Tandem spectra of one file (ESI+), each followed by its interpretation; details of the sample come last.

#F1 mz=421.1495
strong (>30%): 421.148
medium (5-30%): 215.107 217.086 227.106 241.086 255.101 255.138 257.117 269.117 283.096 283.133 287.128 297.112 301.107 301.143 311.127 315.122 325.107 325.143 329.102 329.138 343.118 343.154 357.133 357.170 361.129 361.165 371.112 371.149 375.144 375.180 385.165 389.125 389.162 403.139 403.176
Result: Composition C21H25O9+; not identified further. Retention 5.7 min.
Peak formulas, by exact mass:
215.107 = C14H15O2+
217.086 = C13H13O3+
227.106 = C15H15O2+ (loss of C6H10O7)
241.086 = C15H13O3+ (loss of C6H12O6)
255.101 = C16H15O3+ (loss of C5H10O6)
255.138 = C17H19O2+ (loss of C4H6O7)
257.117 = C16H17O3+ (loss of C5H8O6)
269.117 = C17H17O3+ (loss of C4H8O6)
283.096 = C17H15O4+ (loss of C4H10O5)
283.133 = C18H19O3+ (loss of C3H6O6)
287.128 = C17H19O4+ (loss of C4H6O5)
297.112 = C18H17O4+ (loss of C3H8O5)
301.107 = C17H17O5+ (loss of C4H8O4)
301.143 = C18H21O4+ (loss of C3H4O5)
311.127 = C19H19O4+ (loss of C2H6O5)
315.122 = C18H19O5+ (loss of C3H6O4)
325.107 = C19H17O5+ (loss of C2H8O4)
325.143 = C20H21O4+ (loss of CH4O5)
329.102 = C18H17O6+ (loss of C3H8O3)
329.138 = C19H21O5+ (loss of C2H4O4)
343.118 = C19H19O6+ (loss of C2H6O3)
343.154 = C20H23O5+ (loss of CH2O4)
357.133 = C20H21O6+ (loss of CH2O2 + H2O)
361.129 = C19H21O7+ (loss of C2H4O2)
371.112 = C20H19O7+ (loss of CH6O2)
375.144 = C20H23O7+ (loss of CH2O2)
403.139 = C21H23O8+ (loss of H2O)
421.148 = C21H25O9+ precursor

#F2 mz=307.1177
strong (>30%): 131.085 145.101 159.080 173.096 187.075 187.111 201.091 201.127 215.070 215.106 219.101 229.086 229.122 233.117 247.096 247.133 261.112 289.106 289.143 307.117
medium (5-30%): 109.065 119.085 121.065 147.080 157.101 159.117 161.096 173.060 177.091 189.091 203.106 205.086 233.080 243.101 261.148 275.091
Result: Best ion formula, uncertain: C16H19O6+. Retention 5.7 min.
Peak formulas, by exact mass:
109.065 = C7H9O+ (loss of C9H10O5)
119.085 = C9H11+ (loss of C7H8O6)
121.065 = C8H9O+ (loss of C8H10O5)
131.085 = C10H11+ (loss of C6H8O6)
145.101 = C11H13+ (loss of C5H6O6)
147.080 = C10H11O+ (loss of C6H8O5)
157.101 = C12H13+ (loss of C4H6O6)
159.080 = C11H11O+ (loss of C5H8O5)
159.117 = C12H15+ (loss of C4H4O6)
161.096 = C11H13O+ (loss of C5H6O5)
173.060 = C11H9O2+ (loss of C5H10O4)
173.096 = C12H13O+ (loss of C4H6O5)
177.091 = C11H13O2+ (loss of C5H6O4)
187.075 = C12H11O2+ (loss of C4H8O4)
187.111 = C13H15O+ (loss of C3H4O5)
189.091 = C12H13O2+ (loss of C4H6O4)
201.091 = C13H13O2+ (loss of C3H6O4)
201.127 = C14H17O+ (loss of C2H2O5)
203.106 = C13H15O2+ (loss of C3H4O4)
205.086 = C12H13O3+ (loss of C4H6O3)
215.070 = C13H11O3+ (loss of C3H8O3)
215.106 = C14H15O2+ (loss of C2H4O4)
219.101 = C13H15O3+ (loss of C3H4O3)
229.086 = C14H13O3+ (loss of C2H6O3)
229.122 = C15H17O2+ (loss of CH2O4)
233.080 = C13H13O4+ (loss of C3H6O2)
233.117 = C14H17O3+ (loss of C2H2O3)
243.101 = C15H15O3+ (loss of CH2O2 + H2O)
247.096 = C14H15O4+ (loss of C2H4O2)
261.112 = C15H17O4+ (loss of CH2O2)
275.091 = C15H15O5+ (loss of CH4O)
289.106 = C16H17O5+ (loss of H2O)
307.117 = C16H19O6+ precursor

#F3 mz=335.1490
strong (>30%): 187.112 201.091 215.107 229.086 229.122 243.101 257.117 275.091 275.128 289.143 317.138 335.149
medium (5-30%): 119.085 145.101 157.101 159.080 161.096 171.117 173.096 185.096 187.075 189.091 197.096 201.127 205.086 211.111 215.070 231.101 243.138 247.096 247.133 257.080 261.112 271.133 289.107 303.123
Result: Composition C18H23O6+; not identified further. Retention 5.7 min.
Peak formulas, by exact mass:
119.085 = C9H11+
145.101 = C11H13+ (loss of C7H10O6)
157.101 = C12H13+ (loss of C6H10O6)
159.080 = C11H11O+ (loss of C7H12O5)
161.096 = C11H13O+ (loss of C7H10O5)
171.117 = C13H15+ (loss of C5H8O6)
173.096 = C12H13O+ (loss of C6H10O5)
185.096 = C13H13O+ (loss of C5H10O5)
187.075 = C12H11O2+ (loss of C6H12O4)
187.112 = C13H15O+ (loss of C5H8O5)
189.091 = C12H13O2+ (loss of C6H10O4)
197.096 = C14H13O+ (loss of C4H10O5)
201.091 = C13H13O2+ (loss of C5H10O4)
201.127 = C14H17O+ (loss of C4H6O5)
205.086 = C12H13O3+ (loss of C6H10O3)
211.111 = C15H15O+ (loss of C3H8O5)
215.070 = C13H11O3+ (loss of C5H12O3)
215.107 = C14H15O2+ (loss of C4H8O4)
229.086 = C14H13O3+ (loss of C4H10O3)
229.122 = C15H17O2+ (loss of C3H6O4)
231.101 = C14H15O3+ (loss of C4H8O3)
243.101 = C15H15O3+ (loss of C3H8O3)
243.138 = C16H19O2+ (loss of C2H4O4)
247.096 = C14H15O4+ (loss of C4H8O2)
247.133 = C15H19O3+ (loss of C3H4O3)
257.080 = C15H13O4+ (loss of C3H10O2)
257.117 = C16H17O3+ (loss of C2H6O3)
261.112 = C15H17O4+ (loss of C3H6O2)
271.133 = C17H19O3+ (loss of CH2O2 + H2O)
275.091 = C15H15O5+ (loss of C3H8O)
275.128 = C16H19O4+ (loss of C2H4O2)
289.107 = C16H17O5+ (loss of C2H6O)
289.143 = C17H21O4+ (loss of CH2O2)
303.123 = C17H19O5+ (loss of CH4O)
317.138 = C18H21O5+ (loss of H2O)
335.149 = C18H23O6+ precursor

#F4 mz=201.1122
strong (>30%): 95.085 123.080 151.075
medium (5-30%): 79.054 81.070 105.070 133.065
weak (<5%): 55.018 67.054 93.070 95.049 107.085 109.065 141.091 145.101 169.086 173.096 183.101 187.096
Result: Composition C10H17O4+; not identified further. Retention 5.7 min.
Peak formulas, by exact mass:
79.054 = C6H7+ (loss of C4H10O4)
81.070 = C6H9+ (loss of C4H8O4)
95.085 = C7H11+ (loss of C3H6O4)
105.070 = C8H9+ (loss of C2H8O4)
123.080 = C8H11O+ (loss of C2H6O3)
133.065 = C9H9O+ (loss of CH8O3)
151.075 = C9H11O2+ (loss of CH6O2)

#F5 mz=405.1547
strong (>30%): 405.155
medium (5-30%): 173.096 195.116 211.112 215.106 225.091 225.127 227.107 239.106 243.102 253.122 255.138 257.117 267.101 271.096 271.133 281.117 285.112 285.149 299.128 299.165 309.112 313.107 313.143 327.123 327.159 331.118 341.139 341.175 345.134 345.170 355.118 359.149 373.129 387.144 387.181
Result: Composition C21H25O8+; not identified further. Retention 5.7 min.
Peak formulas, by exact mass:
173.096 = C12H13O+
195.116 = C15H15+
211.112 = C15H15O+ (loss of C6H10O7)
215.106 = C14H15O2+ (loss of C7H10O6)
225.091 = C15H13O2+ (loss of C6H12O6)
225.127 = C16H17O+ (loss of C5H8O7)
227.107 = C15H15O2+ (loss of C6H10O6)
239.106 = C16H15O2+ (loss of C5H10O6)
243.102 = C15H15O3+ (loss of C6H10O5)
253.122 = C17H17O2+ (loss of C4H8O6)
255.138 = C17H19O2+ (loss of C4H6O6)
257.117 = C16H17O3+ (loss of C5H8O5)
267.101 = C17H15O3+ (loss of C4H10O5)
271.096 = C16H15O4+ (loss of C5H10O4)
271.133 = C17H19O3+ (loss of C4H6O5)
281.117 = C18H17O3+ (loss of C3H8O5)
285.112 = C17H17O4+ (loss of C4H8O4)
285.149 = C18H21O3+ (loss of C3H4O5)
299.128 = C18H19O4+ (loss of C3H6O4)
299.165 = C19H23O3+ (loss of C2H2O5)
309.112 = C19H17O4+ (loss of C2H8O4)
313.107 = C18H17O5+ (loss of C3H8O3)
313.143 = C19H21O4+ (loss of C2H4O4)
327.123 = C19H19O5+ (loss of C2H6O3)
327.159 = C20H23O4+ (loss of CH2O4)
341.139 = C20H21O5+ (loss of CH2O2 + H2O)
345.134 = C19H21O6+ (loss of C2H4O2)
359.149 = C20H23O6+ (loss of CH2O2)
387.144 = C21H23O7+ (loss of H2O)
405.155 = C21H25O8+ precursor

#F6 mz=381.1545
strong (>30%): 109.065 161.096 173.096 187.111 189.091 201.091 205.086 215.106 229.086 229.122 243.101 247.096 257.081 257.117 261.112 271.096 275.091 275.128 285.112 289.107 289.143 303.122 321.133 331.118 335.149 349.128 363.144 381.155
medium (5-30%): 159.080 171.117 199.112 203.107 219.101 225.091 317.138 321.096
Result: Composition C19H25O8+; not identified further. Retention 5.7 min.
Peak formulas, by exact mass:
109.065 = C7H9O+
159.080 = C11H11O+
161.096 = C11H13O+
171.117 = C13H15+
173.096 = C12H13O+
187.111 = C13H15O+ (loss of C6H10O7)
189.091 = C12H13O2+ (loss of C7H12O6)
199.112 = C14H15O+ (loss of C5H10O7)
201.091 = C13H13O2+ (loss of C6H12O6)
203.107 = C13H15O2+ (loss of C6H10O6)
205.086 = C12H13O3+ (loss of C7H12O5)
215.106 = C14H15O2+ (loss of C5H10O6)
219.101 = C13H15O3+ (loss of C6H10O5)
229.086 = C14H13O3+ (loss of C5H12O5)
229.122 = C15H17O2+ (loss of C4H8O6)
243.101 = C15H15O3+ (loss of C4H10O5)
247.096 = C14H15O4+ (loss of C5H10O4)
257.117 = C16H17O3+ (loss of C3H8O5)
261.112 = C15H17O4+ (loss of C4H8O4)
271.096 = C16H15O4+ (loss of C3H10O4)
275.091 = C15H15O5+ (loss of C4H10O3)
275.128 = C16H19O4+ (loss of C3H6O4)
285.112 = C17H17O4+ (loss of C2H8O4)
289.107 = C16H17O5+ (loss of C3H8O3)
289.143 = C17H21O4+ (loss of C2H4O4)
303.122 = C17H19O5+ (loss of C2H6O3)
317.138 = C18H21O5+ (loss of CH2O2 + H2O)
321.096 = C16H17O7+ (loss of C3H8O)
321.133 = C17H21O6+ (loss of C2H4O2)
331.118 = C18H19O6+ (loss of CH6O2)
335.149 = C18H23O6+ (loss of CH2O2)
349.128 = C18H21O7+ (loss of CH4O)
363.144 = C19H23O7+ (loss of H2O)
381.155 = C19H25O8+ precursor

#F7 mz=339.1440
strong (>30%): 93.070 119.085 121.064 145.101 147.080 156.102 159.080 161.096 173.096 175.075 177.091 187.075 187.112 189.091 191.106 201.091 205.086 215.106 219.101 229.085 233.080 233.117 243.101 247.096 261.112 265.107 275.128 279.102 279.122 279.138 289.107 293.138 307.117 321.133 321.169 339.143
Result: C17H23O7+; most likely C17H22O7 as [M+H]+. No structure assigned. Retention 5.7 min.
Peak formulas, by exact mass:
93.070 = C7H9+
119.085 = C9H11+
121.064 = C8H9O+
145.101 = C11H13+ (loss of C6H10O7)
147.080 = C10H11O+ (loss of C7H12O6)
159.080 = C11H11O+ (loss of C6H12O6)
161.096 = C11H13O+ (loss of C6H10O6)
173.096 = C12H13O+ (loss of C5H10O6)
175.075 = C11H11O2+ (loss of C6H12O5)
177.091 = C11H13O2+ (loss of C6H10O5)
187.075 = C12H11O2+ (loss of C5H12O5)
187.112 = C13H15O+ (loss of C4H8O6)
189.091 = C12H13O2+ (loss of C5H10O5)
191.106 = C12H15O2+ (loss of C5H8O5)
201.091 = C13H13O2+ (loss of C4H10O5)
205.086 = C12H13O3+ (loss of C5H10O4)
215.106 = C14H15O2+ (loss of C3H8O5)
219.101 = C13H15O3+ (loss of C4H8O4)
229.085 = C14H13O3+ (loss of C3H10O4)
233.080 = C13H13O4+ (loss of C4H10O3)
233.117 = C14H17O3+ (loss of C3H6O4)
243.101 = C15H15O3+ (loss of C2H8O4)
247.096 = C14H15O4+ (loss of C3H8O3)
261.112 = C15H17O4+ (loss of C2H6O3)
265.107 = C14H17O5+ (loss of C3H6O2)
275.128 = C16H19O4+ (loss of CH2O2 + H2O)
279.122 = C15H19O5+ (loss of C2H4O2)
289.107 = C16H17O5+ (loss of CH6O2)
293.138 = C16H21O5+ (loss of CH2O2)
307.117 = C16H19O6+ (loss of CH4O)
321.133 = C17H21O6+ (loss of H2O)
339.143 = C17H23O7+ precursor

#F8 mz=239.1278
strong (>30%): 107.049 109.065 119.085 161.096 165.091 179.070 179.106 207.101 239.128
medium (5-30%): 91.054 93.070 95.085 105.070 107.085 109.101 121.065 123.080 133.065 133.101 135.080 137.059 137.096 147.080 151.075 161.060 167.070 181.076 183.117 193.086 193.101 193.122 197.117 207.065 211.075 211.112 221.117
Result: Composition C13H19O4+; not identified further. Retention 5.7 min.
Peak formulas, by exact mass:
91.054 = C7H7+ (loss of C6H12O4)
93.070 = C7H9+ (loss of C6H10O4)
95.085 = C7H11+ (loss of C6H8O4)
105.070 = C8H9+ (loss of C5H10O4)
107.049 = C7H7O+ (loss of C6H12O3)
107.085 = C8H11+ (loss of C5H8O4)
109.065 = C7H9O+ (loss of C6H10O3)
109.101 = C8H13+ (loss of C5H6O4)
119.085 = C9H11+ (loss of C4H8O4)
121.065 = C8H9O+ (loss of C5H10O3)
123.080 = C8H11O+ (loss of C5H8O3)
133.065 = C9H9O+ (loss of C4H10O3)
133.101 = C10H13+ (loss of C3H6O4)
135.080 = C9H11O+ (loss of C4H8O3)
137.059 = C8H9O2+ (loss of C5H10O2)
137.096 = C9H13O+ (loss of C4H6O3)
147.080 = C10H11O+ (loss of C3H8O3)
151.075 = C9H11O2+ (loss of C4H8O2)
161.060 = C10H9O2+ (loss of C3H10O2)
161.096 = C11H13O+ (loss of C2H6O3)
165.091 = C10H13O2+ (loss of C3H6O2)
167.070 = C9H11O3+ (loss of C4H8O)
179.070 = C10H11O3+ (loss of C3H8O)
179.106 = C11H15O2+ (loss of C2H4O2)
193.086 = C11H13O3+ (loss of C2H6O)
193.122 = C12H17O2+ (loss of CH2O2)
197.117 = C11H17O3+ (loss of C2H2O)
207.101 = C12H15O3+ (loss of CH4O)
221.117 = C13H17O3+ (loss of H2O)
239.128 = C13H19O4+ precursor

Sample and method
Mass spectrometer: Orbitrap Fusion Lumos
Method: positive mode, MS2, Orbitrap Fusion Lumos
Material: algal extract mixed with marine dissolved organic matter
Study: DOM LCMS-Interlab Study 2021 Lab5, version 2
